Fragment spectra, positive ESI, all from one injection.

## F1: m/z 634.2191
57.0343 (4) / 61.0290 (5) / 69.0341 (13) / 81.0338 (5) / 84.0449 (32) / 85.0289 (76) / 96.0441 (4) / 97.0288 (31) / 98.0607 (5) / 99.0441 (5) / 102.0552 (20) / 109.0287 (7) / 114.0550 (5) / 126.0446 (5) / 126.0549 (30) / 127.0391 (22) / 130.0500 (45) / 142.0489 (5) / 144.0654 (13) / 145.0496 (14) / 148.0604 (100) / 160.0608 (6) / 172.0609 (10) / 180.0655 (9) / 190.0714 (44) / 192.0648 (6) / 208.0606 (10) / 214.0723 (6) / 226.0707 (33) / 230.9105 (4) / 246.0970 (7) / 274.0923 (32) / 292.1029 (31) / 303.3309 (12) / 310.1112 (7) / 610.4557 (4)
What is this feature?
Likely formula C23H39NO19 ([M+H]+, ion C23H40NO19+). Confidence 0.98. Retention 1.0 min.
Annotated peaks: 57.0343 = C3H5O+ | 61.0290 = C2H5O2+ | 69.0341 = C4H5O+ | 81.0338 = C5H5O+ | 84.0449 = C4H6NO+ | 85.0289 = C4H5O2+ | 97.0288 = C5H5O2+ | 98.0607 = C5H8NO+ | 99.0441 = C5H7O2+ | 102.0552 = C4H8NO2+ | 109.0287 = C6H5O2+ | 114.0550 = C5H8NO2+ | 126.0549 = C6H8NO2+ | 127.0391 = C6H7O3+ | 130.0500 = C5H8NO3+ | 144.0654 = C6H10NO3+ | 145.0496 = C6H9O4+ | 148.0604 = C5H10NO4+ | 160.0608 = C6H10NO4+ | 172.0609 = C7H10NO4+ | 180.0655 = C9H10NO3+ | 190.0714 = C7H12NO5+ | 208.0606 = C10H10NO4+ | 214.0723 = C9H12NO5+ | 226.0707 = C10H12NO5+ | 246.0970 = C10H16NO6+ | 274.0923 = C11H16NO7+ | 292.1029 = C11H18NO8+

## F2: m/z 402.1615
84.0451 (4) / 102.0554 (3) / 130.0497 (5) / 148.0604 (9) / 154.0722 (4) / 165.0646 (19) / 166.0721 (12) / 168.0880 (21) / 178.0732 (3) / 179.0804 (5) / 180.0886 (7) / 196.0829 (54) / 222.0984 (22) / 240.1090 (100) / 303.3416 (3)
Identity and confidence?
Likely formula C15H23N5O8 ([M+H]+, ion C15H24N5O8+). Likely class: Pteridines and derivatives. Confidence 0.97. Retention 1.0 min.
Annotated peaks: 84.0451 = C4H6NO+ | 130.0497 = C5H8NO3+ | 148.0604 = C5H10NO4+ | 180.0886 = C7H10N5O+
Ranked candidates for C15H23N5O8 [M+H]+: CC(OC1OC(CO)C(O)C(O)C1O)C(O)C1=Nc2c(nc(N)[nH]c2=O)NC1 (in silico) (17%) | none of these (83%)

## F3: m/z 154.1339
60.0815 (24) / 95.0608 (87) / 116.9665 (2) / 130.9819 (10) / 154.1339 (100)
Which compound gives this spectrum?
Composition C8H16N3+; not identified further. Possibly formed in the source. Confidence 1.00. Retention 1.0 min.
Annotated peaks: 60.0815 = C3H10N+ (loss of C5H6N2) | 95.0608 = C5H7N2+ (loss of C3H9N) | 154.1339 = C8H16N3+ precursor

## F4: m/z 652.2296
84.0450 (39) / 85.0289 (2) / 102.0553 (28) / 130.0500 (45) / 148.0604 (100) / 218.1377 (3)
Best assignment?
Composition C23H42NO20+; not identified further. This ion alone may not settle the call. Confidence 0.91. Retention 1.0 min.
Annotated peaks: 84.0450 = C4H6NO+ | 102.0553 = C4H8NO2+ | 130.0500 = C5H8NO3+ | 148.0604 = C5H10NO4+

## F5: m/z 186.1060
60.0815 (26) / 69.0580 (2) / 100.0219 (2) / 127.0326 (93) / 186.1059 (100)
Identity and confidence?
Composition C8H16N3S+; not identified further. Confidence 1.00. Retention 0.9 min.
Annotated peaks: 60.0815 = C3H10N+ | 127.0326 = C5H7N2S+ (loss of C3H9N) | 186.1059 = C8H16N3S+ precursor
Ranked candidates for C8H16N3S [M]+: C[N+](C)(C)CCc1c[nH]c(=S)[nH]1 (26%) | none of these (74%)

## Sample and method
Organism or sample type: Phormidium molle SAG 26.99
Acquired on: Q Exactive HF
Study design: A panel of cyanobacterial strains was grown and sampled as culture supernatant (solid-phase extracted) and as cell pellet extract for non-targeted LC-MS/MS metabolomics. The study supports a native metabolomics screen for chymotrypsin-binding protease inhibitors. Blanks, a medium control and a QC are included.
Sample: extract: methanol-water (4:1); material: cell pellet; method: C18 reverse phase, positive ESI, Q Exactive HF
Data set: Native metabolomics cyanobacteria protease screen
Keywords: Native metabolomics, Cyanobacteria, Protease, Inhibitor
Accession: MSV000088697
